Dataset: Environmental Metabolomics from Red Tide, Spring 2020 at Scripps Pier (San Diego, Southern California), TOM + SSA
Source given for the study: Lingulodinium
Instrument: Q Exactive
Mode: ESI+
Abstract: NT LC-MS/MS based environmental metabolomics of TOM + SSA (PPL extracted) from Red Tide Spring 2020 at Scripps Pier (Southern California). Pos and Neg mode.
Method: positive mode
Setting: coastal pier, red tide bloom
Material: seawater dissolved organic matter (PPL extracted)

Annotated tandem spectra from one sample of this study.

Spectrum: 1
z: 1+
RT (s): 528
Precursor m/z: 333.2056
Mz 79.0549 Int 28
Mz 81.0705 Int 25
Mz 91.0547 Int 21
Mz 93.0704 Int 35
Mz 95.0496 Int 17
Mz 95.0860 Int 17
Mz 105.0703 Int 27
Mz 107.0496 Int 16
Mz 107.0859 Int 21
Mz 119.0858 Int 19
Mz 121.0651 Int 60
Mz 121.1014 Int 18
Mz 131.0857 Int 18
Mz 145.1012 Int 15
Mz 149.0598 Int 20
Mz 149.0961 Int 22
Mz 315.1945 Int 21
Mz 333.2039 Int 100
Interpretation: Tentative: 5-[2-(furan-3-yl)ethyl]-8a-(hydroxymethyl)-5,6-dimethyl-3,4,4a,6,7,8-hexahydronaphthalene-1-carboxylic acid (C20H28O4, [M+H]+), C1CC(C)C(C)(CCc2ccoc2)C2CCC=C(C(=O)O)C12CO, or a close isomer. Class: Lipids and lipid-like molecules / Prenol lipids.
Peak assignments: 79.0549: C6H7+ | 81.0705: C6H9+ | 91.0547: C7H7+ | 93.0704: C7H9+ | 95.0496: C6H7O+ | 95.0860: C7H11+ | 105.0703: C8H9+ | 107.0496: C7H7O+ | 107.0859: C8H11+ | 119.0858: C9H11+ | 121.0651: C8H9O+ | 121.1014: C9H13+ | 131.0857: C10H11+ | 145.1012: C11H13+ | 149.0961: C10H13O+ | 333.2039: C20H29O4+ (precursor)

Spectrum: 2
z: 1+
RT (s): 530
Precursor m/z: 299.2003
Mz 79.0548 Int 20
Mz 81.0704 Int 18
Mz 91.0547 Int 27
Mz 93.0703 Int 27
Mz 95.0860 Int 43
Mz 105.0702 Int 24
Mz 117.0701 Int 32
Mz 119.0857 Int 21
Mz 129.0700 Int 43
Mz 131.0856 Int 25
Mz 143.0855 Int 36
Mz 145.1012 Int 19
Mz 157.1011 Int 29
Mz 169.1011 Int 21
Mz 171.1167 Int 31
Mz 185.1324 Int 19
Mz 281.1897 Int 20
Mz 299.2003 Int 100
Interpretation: Composition C20H27O2+; not identified further. Estimated probability 1.00.
Peak assignments: 79.0548: C6H7+ | 81.0704: C6H9+ | 91.0547: C7H7+ | 93.0703: C7H9+ | 95.0860: C7H11+ | 105.0702: C8H9+ | 117.0701: C9H9+ | 119.0857: C9H11+ | 129.0700: C10H9+ | 131.0856: C10H11+ | 143.0855: C11H11+ | 145.1012: C11H13+ | 157.1011: C12H13+ | 169.1011: C13H13+ | 171.1167: C13H15+ | 185.1324: C14H17+ | 281.1897: C20H25O+ | 299.2003: C20H27O2+ (precursor)

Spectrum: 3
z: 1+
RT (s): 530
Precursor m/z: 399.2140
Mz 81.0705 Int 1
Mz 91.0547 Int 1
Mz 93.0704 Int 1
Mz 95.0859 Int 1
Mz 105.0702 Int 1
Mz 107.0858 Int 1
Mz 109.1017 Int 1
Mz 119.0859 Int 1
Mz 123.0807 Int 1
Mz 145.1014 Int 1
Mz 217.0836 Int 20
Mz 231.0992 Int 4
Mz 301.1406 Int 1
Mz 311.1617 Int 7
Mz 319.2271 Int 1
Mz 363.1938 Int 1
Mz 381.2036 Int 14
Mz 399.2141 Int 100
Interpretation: C22H32NaO5+; most likely C22H32O5 as [M+Na]+. No structure assigned. Estimated probability 0.94.
Peak assignments: 81.0705: C6H9+ | 93.0704: C7H9+ | 95.0859: C7H11+ | 105.0702: C8H9+ | 107.0858: C8H11+ | 119.0859: C9H11+ | 217.0836: C11H14NaO3+ | 231.0992: C12H16NaO3+ | 311.1617: C18H24NaO3+ | 381.2036: C22H30NaO4+ | 399.2141: C22H32NaO5+ (precursor)
Ranked candidates for C22H32O5 [M+Na]+: 17% 13-epi-13-D4t-NeuroP, CCC1C(=O)CC(O)C1C=CC(O)CC=CCC=CCC=CCCC(=O)O | 9% 14-epi-14-D4t-NeuroP, CCC=CCC=CCC(O)C=CC1C(=O)CC(O)C1CC=CCCC(=O)O | 7% CCC=CCC(O)C=CC(C(C)=O)C(C=O)CC=CCC=CCCC(=O)O | 7% 17-hydroxy-E4-neuroprostane, CCC=CCC(O)C=CC1C(O)CC(=O)C1CC=CCC=CCCC(=O)O | 60% other

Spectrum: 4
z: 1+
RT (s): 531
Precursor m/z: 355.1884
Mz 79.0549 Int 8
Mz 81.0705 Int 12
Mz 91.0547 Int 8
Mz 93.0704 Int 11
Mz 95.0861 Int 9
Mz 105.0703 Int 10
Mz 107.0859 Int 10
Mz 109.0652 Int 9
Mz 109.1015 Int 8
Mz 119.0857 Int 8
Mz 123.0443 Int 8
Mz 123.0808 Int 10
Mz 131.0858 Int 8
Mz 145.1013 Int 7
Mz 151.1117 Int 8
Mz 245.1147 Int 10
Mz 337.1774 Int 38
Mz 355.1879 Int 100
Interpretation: Composition C20H28NaO4+; not identified further. This ion alone may not settle the call. Estimated probability 0.97.
Peak assignments: 79.0549: C6H7+ | 81.0705: C6H9+ | 91.0547: C7H7+ | 93.0704: C7H9+ | 95.0861: C7H11+ | 105.0703: C8H9+ | 107.0859: C8H11+ | 109.0652: C7H9O+ | 109.1015: C8H13+ | 119.0857: C9H11+ | 123.0443: C7H7O2+ | 123.0808: C8H11O+ | 131.0858: C10H11+ | 145.1013: C11H13+ | 151.1117: C10H15O+ | 245.1147: C13H18NaO3+ | 337.1774: C20H26NaO3+ | 355.1879: C20H28NaO4+ (precursor)

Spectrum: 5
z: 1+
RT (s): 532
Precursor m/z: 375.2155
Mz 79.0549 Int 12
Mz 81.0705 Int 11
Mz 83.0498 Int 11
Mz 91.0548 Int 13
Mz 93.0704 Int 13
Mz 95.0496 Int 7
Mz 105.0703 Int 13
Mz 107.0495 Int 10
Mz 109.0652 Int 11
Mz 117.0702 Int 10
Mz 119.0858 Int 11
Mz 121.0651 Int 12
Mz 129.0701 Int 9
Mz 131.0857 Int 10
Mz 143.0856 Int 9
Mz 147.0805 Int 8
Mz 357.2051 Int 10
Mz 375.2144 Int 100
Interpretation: Level 3: related to the [M+H]+ ion of Bufarenogin, CC12CCC(O)CC1CCC1C2C(=O)C(O)C2(C)C(c3ccc(=O)oc3)CCC12O, with -C2H2O (-42.0106 Da). That gives C22H30O5 ([M+H]+). The link is tentative.
Peak assignments: 79.0549: C6H7+ | 81.0705: C6H9+ | 91.0548: C7H7+ | 93.0704: C7H9+ | 95.0496: C6H7O+ | 105.0703: C8H9+ | 107.0495: C7H7O+ | 109.0652: C7H9O+ | 117.0702: C9H9+ | 119.0858: C9H11+ | 121.0651: C8H9O+ | 129.0701: C10H9+ | 131.0857: C10H11+ | 143.0856: C11H11+ | 147.0805: C10H11O+ | 375.2144: C22H31O5+ (precursor)

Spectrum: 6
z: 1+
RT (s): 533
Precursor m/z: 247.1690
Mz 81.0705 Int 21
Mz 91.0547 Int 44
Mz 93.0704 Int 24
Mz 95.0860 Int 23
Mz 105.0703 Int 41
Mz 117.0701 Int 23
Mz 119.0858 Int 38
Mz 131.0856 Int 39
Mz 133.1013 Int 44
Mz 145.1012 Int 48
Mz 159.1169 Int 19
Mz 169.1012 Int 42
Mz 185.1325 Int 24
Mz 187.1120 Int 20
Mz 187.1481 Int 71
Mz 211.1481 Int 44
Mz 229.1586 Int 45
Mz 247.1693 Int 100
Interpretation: Composition C16H23O2+; not identified further. Estimated probability 1.00.
Peak assignments: 81.0705: C6H9+ | 91.0547: C7H7+ | 93.0704: C7H9+ | 95.0860: C7H11+ | 105.0703: C8H9+ | 117.0701: C9H9+ | 119.0858: C9H11+ | 131.0856: C10H11+ | 133.1013: C10H13+ | 145.1012: C11H13+ | 159.1169: C12H15+ | 169.1012: C13H13+ | 185.1325: C14H17+ | 187.1120: C13H15O+ | 187.1481: C14H19+ | 211.1481: C16H19+ | 229.1586: C16H21O+ | 247.1693: C16H23O2+ (precursor)

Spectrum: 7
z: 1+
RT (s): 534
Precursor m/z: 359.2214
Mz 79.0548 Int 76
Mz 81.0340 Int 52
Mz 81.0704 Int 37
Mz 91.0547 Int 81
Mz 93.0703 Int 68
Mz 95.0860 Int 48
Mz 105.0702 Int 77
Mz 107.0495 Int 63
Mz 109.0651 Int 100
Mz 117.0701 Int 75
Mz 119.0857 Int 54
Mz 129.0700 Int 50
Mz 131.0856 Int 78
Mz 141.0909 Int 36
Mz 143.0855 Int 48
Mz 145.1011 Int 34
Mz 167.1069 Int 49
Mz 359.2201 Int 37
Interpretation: C22H31O4+; most likely C22H30O4 as [M+H]+. No structure assigned. Estimated probability 0.77.
Peak assignments: 79.0548: C6H7+ | 81.0340: C5H5O+ | 81.0704: C6H9+ | 91.0547: C7H7+ | 93.0703: C7H9+ | 95.0860: C7H11+ | 105.0702: C8H9+ | 107.0495: C7H7O+ | 109.0651: C7H9O+ | 117.0701: C9H9+ | 119.0857: C9H11+ | 129.0700: C10H9+ | 131.0856: C10H11+ | 141.0909: C8H13O2+ | 143.0855: C11H11+ | 145.1011: C11H13+ | 167.1069: C10H15O2+ | 359.2201: C22H31O4+ (precursor)

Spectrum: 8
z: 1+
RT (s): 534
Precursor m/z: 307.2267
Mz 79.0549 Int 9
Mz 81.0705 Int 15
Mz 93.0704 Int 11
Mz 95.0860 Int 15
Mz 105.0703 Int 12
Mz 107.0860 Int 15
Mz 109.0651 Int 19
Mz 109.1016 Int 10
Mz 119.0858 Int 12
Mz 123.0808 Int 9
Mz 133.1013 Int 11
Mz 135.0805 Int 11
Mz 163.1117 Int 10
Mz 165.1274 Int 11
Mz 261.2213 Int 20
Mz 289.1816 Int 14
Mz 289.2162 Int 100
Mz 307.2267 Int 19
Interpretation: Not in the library, but it fragments like a known compound (CC1=C(CCC(C)CC(=O)O)C2(C)CCCC(C)(C)C2C(=O)C1) offset by -14.0157 = -CH2. Ion C19H31O3+, neutral C19H30O3. Most simply one CH2 fewer (demethylated form or lower homolog), position undetermined. The scaffold is a hypothesis.
Peak assignments: 79.0549: C6H7+ | 81.0705: C6H9+ | 93.0704: C7H9+ | 95.0860: C7H11+ | 105.0703: C8H9+ | 107.0860: C8H11+ | 109.0651: C7H9O+ | 109.1016: C8H13+ | 119.0858: C9H11+ | 123.0808: C8H11O+ | 133.1013: C10H13+ | 135.0805: C9H11O+ | 163.1117: C11H15O+ | 165.1274: C11H17O+ | 261.2213: C18H29O+ | 289.2162: C19H29O2+ | 307.2267: C19H31O3+ (precursor)

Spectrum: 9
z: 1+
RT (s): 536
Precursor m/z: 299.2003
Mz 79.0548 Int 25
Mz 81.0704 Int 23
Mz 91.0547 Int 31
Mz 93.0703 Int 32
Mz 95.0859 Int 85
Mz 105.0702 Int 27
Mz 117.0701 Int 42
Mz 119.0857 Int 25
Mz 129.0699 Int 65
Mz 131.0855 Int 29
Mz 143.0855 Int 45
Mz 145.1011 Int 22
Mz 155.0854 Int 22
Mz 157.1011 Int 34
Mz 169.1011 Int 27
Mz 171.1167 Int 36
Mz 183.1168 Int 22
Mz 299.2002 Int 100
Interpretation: Composition C20H27O2+; not identified further. Estimated probability 1.00.
Peak assignments: 79.0548: C6H7+ | 81.0704: C6H9+ | 91.0547: C7H7+ | 93.0703: C7H9+ | 95.0859: C7H11+ | 105.0702: C8H9+ | 117.0701: C9H9+ | 119.0857: C9H11+ | 129.0699: C10H9+ | 131.0855: C10H11+ | 143.0855: C11H11+ | 145.1011: C11H13+ | 155.0854: C12H11+ | 157.1011: C12H13+ | 169.1011: C13H13+ | 171.1167: C13H15+ | 183.1168: C14H15+ | 299.2002: C20H27O2+ (precursor)

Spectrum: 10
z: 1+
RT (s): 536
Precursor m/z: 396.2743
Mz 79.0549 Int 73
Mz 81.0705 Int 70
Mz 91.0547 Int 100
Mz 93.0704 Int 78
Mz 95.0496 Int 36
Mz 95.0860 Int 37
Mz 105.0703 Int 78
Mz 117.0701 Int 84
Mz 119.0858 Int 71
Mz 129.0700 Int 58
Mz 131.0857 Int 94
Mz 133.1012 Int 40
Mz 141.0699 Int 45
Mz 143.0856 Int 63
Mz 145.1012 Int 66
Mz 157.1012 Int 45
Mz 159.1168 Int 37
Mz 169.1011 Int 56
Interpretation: Composition C22H38NO5+; not identified further. Estimated probability 1.00.
Peak assignments: 79.0549: C6H7+ | 81.0705: C6H9+ | 91.0547: C7H7+ | 93.0704: C7H9+ | 95.0496: C6H7O+ | 95.0860: C7H11+ | 105.0703: C8H9+ | 117.0701: C9H9+ | 119.0858: C9H11+ | 129.0700: C10H9+ | 131.0857: C10H11+ | 133.1012: C10H13+ | 141.0699: C11H9+ | 143.0856: C11H11+ | 145.1012: C11H13+ | 157.1012: C12H13+ | 159.1168: C12H15+ | 169.1011: C13H13+

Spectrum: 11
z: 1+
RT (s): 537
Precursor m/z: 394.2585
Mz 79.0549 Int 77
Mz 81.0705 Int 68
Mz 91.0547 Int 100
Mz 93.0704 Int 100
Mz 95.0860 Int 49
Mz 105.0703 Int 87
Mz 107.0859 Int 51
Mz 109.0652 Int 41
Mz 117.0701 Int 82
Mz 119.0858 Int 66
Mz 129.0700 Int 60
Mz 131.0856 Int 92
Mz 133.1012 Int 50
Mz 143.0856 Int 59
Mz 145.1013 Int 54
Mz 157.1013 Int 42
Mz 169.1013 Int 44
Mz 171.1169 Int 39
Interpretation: C22H36NO5+; most likely C22H32O5 as [M+NH4]+. No structure assigned. Estimated probability 0.93.
Peak assignments: 79.0549: C6H7+ | 81.0705: C6H9+ | 91.0547: C7H7+ | 93.0704: C7H9+ | 95.0860: C7H11+ | 105.0703: C8H9+ | 107.0859: C8H11+ | 109.0652: C7H9O+ | 117.0701: C9H9+ | 119.0858: C9H11+ | 129.0700: C10H9+ | 131.0856: C10H11+ | 133.1012: C10H13+ | 143.0856: C11H11+ | 145.1013: C11H13+ | 157.1013: C12H13+ | 169.1013: C13H13+ | 171.1169: C13H15+

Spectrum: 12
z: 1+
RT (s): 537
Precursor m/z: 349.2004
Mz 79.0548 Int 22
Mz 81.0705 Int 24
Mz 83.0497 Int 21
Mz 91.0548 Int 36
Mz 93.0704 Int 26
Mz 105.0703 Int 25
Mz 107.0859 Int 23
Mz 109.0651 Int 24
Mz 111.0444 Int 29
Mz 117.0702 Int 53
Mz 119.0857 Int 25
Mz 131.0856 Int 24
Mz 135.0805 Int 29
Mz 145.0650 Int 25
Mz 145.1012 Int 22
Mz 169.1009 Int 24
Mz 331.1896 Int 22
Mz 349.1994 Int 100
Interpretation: Composition C20H29O5+; not identified further. Estimated probability 1.00.
Peak assignments: 79.0548: C6H7+ | 81.0705: C6H9+ | 83.0497: C5H7O+ | 91.0548: C7H7+ | 93.0704: C7H9+ | 105.0703: C8H9+ | 107.0859: C8H11+ | 109.0651: C7H9O+ | 111.0444: C6H7O2+ | 117.0702: C9H9+ | 119.0857: C9H11+ | 131.0856: C10H11+ | 135.0805: C9H11O+ | 145.0650: C10H9O+ | 145.1012: C11H13+ | 169.1009: C13H13+ | 349.1994: C20H29O5+ (precursor)

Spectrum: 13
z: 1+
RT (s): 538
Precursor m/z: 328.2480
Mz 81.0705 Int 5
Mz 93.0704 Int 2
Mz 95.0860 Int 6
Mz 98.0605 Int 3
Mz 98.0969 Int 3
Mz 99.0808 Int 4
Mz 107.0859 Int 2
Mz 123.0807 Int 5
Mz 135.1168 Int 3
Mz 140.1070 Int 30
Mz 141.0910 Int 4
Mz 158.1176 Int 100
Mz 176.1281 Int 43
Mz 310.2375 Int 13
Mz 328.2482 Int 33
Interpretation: C18H33NO4, [M+H]+: CC(C)CC1NC(=O)CCCCCCCC(C)OC(=O)CC1O or an isomer (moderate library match).
Peak assignments: 107.0859: C8H11+ | 123.0807: C8H11O+ | 135.1168: C10H15+ | 140.1070: C8H14NO+ | 158.1176: C8H16NO2+ | 176.1281: C8H18NO3+ | 310.2375: C18H32NO3+ | 328.2482: C18H34NO4+ (precursor)

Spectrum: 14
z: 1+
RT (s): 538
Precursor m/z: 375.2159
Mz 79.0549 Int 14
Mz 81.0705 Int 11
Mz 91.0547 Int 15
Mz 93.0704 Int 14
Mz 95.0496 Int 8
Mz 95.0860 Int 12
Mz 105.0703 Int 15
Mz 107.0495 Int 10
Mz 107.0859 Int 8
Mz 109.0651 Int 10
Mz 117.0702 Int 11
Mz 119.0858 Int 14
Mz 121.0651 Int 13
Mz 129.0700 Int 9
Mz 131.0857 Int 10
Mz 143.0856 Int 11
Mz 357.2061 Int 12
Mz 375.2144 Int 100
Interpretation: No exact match. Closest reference: Bufarenogin, CC12CCC(O)CC1CCC1C2C(=O)C(O)C2(C)C(c3ccc(=O)oc3)CCC12O ([M+H]+ 417.2272), shifted by -42.0106 (-C2H2O). Likely C22H30O5, observed as [M+H]+. Treat the relationship as a lead only.
Peak assignments: 79.0549: C6H7+ | 81.0705: C6H9+ | 91.0547: C7H7+ | 93.0704: C7H9+ | 95.0496: C6H7O+ | 95.0860: C7H11+ | 105.0703: C8H9+ | 107.0495: C7H7O+ | 107.0859: C8H11+ | 109.0651: C7H9O+ | 117.0702: C9H9+ | 119.0858: C9H11+ | 121.0651: C8H9O+ | 129.0700: C10H9+ | 131.0857: C10H11+ | 143.0856: C11H11+ | 357.2061: C22H29O4+ | 375.2144: C22H31O5+ (precursor)

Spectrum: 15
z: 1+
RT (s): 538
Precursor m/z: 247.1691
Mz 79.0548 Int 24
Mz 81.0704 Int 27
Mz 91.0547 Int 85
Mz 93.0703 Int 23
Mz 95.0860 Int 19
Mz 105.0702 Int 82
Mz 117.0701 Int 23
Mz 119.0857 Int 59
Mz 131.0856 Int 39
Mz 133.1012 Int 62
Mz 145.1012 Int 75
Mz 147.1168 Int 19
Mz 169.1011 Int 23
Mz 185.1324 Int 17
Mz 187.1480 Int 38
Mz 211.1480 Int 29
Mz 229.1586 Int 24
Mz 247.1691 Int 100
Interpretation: Composition C16H23O2+; not identified further. Estimated probability 1.00.
Peak assignments: 79.0548: C6H7+ | 81.0704: C6H9+ | 91.0547: C7H7+ | 93.0703: C7H9+ | 95.0860: C7H11+ | 105.0702: C8H9+ | 117.0701: C9H9+ | 119.0857: C9H11+ | 131.0856: C10H11+ | 133.1012: C10H13+ | 145.1012: C11H13+ | 147.1168: C11H15+ | 169.1011: C13H13+ | 185.1324: C14H17+ | 187.1480: C14H19+ | 211.1480: C16H19+ | 229.1586: C16H21O+ | 247.1691: C16H23O2+ (precursor)

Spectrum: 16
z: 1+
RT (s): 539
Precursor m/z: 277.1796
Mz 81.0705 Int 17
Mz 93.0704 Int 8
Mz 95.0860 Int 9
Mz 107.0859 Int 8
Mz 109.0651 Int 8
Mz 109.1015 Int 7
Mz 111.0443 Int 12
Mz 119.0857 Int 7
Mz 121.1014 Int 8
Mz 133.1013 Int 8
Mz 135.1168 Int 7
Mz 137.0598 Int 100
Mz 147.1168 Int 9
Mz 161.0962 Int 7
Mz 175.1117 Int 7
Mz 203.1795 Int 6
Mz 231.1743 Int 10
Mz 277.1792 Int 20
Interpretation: Composition C17H25O3+; not identified further. Estimated probability 1.00.
Peak assignments: 81.0705: C6H9+ | 93.0704: C7H9+ | 95.0860: C7H11+ | 107.0859: C8H11+ | 109.0651: C7H9O+ | 109.1015: C8H13+ | 111.0443: C6H7O2+ | 119.0857: C9H11+ | 121.1014: C9H13+ | 133.1013: C10H13+ | 135.1168: C10H15+ | 137.0598: C8H9O2+ | 147.1168: C11H15+ | 161.0962: C11H13O+ | 175.1117: C12H15O+ | 203.1795: C15H23+ | 231.1743: C16H23O+ | 277.1792: C17H25O3+ (precursor)

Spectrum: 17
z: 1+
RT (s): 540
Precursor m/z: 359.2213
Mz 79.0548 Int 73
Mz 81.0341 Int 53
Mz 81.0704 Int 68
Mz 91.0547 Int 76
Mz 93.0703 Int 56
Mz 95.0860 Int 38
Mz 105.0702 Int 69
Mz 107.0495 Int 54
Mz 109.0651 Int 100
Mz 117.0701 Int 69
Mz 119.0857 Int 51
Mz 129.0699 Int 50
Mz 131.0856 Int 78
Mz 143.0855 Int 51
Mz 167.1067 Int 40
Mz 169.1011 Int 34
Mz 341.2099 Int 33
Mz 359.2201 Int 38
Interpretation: C22H31O4+; most likely C22H30O4 as [M+H]+. No structure assigned. Estimated probability 0.94.
Peak assignments: 79.0548: C6H7+ | 81.0341: C5H5O+ | 81.0704: C6H9+ | 91.0547: C7H7+ | 93.0703: C7H9+ | 95.0860: C7H11+ | 105.0702: C8H9+ | 107.0495: C7H7O+ | 109.0651: C7H9O+ | 117.0701: C9H9+ | 119.0857: C9H11+ | 129.0699: C10H9+ | 131.0856: C10H11+ | 143.0855: C11H11+ | 167.1067: C10H15O2+ | 169.1011: C13H13+ | 359.2201: C22H31O4+ (precursor)
Ranked candidates for C22H30O4 [M+H]+: 23% Canrenoic acid, CC12CCC(=O)C=C1C=CC1C2CCC2(C)C1CCC2(O)CCC(=O)O | 4% 13-epi-13-J4-NeuroP, CCC1C(=O)C=CC1C=CC(O)CC=CCC=CCC=CCCC(=O)O | 73% other

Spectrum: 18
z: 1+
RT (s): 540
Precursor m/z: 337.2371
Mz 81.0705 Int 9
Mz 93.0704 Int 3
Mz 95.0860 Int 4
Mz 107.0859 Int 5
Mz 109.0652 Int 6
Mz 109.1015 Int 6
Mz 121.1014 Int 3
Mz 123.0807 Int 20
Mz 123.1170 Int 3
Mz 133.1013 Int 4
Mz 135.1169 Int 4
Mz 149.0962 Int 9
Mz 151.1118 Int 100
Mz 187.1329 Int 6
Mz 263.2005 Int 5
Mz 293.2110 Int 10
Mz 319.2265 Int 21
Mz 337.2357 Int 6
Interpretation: Composition C20H33O4+; not identified further. Estimated probability 0.99.
Peak assignments: 81.0705: C6H9+ | 95.0860: C7H11+ | 107.0859: C8H11+ | 109.0652: C7H9O+ | 109.1015: C8H13+ | 123.0807: C8H11O+ | 133.1013: C10H13+ | 149.0962: C10H13O+ | 151.1118: C10H15O+ | 187.1329: C10H19O3+ | 263.2005: C17H27O2+ | 293.2110: C18H29O3+ | 319.2265: C20H31O3+ | 337.2357: C20H33O4+ (precursor)

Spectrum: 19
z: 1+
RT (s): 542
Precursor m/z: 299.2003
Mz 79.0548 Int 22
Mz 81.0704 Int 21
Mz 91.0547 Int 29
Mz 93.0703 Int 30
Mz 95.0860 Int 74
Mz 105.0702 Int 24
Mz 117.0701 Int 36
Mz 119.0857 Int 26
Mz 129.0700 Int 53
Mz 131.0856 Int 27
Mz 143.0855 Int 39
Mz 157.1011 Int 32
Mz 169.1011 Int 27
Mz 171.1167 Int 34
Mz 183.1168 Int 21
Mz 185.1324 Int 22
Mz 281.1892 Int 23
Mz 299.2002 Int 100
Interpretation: Composition C20H27O2+; not identified further. Estimated probability 1.00.
Peak assignments: 79.0548: C6H7+ | 81.0704: C6H9+ | 91.0547: C7H7+ | 93.0703: C7H9+ | 95.0860: C7H11+ | 105.0702: C8H9+ | 117.0701: C9H9+ | 119.0857: C9H11+ | 129.0700: C10H9+ | 131.0856: C10H11+ | 143.0855: C11H11+ | 157.1011: C12H13+ | 169.1011: C13H13+ | 171.1167: C13H15+ | 183.1168: C14H15+ | 185.1324: C14H17+ | 299.2002: C20H27O2+ (precursor)

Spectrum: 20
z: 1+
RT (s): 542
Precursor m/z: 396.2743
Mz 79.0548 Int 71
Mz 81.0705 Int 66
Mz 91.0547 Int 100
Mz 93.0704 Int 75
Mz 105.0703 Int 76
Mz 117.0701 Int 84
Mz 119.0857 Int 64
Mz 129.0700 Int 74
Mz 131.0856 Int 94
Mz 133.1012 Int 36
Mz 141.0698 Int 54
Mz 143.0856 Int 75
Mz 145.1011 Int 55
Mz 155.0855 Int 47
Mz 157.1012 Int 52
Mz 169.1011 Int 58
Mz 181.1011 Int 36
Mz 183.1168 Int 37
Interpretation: Composition C22H38NO5+; not identified further. Estimated probability 1.00.
Peak assignments: 79.0548: C6H7+ | 81.0705: C6H9+ | 91.0547: C7H7+ | 93.0704: C7H9+ | 105.0703: C8H9+ | 117.0701: C9H9+ | 119.0857: C9H11+ | 129.0700: C10H9+ | 131.0856: C10H11+ | 133.1012: C10H13+ | 141.0698: C11H9+ | 143.0856: C11H11+ | 145.1011: C11H13+ | 155.0855: C12H11+ | 157.1012: C12H13+ | 169.1011: C13H13+ | 181.1011: C14H13+ | 183.1168: C14H15+
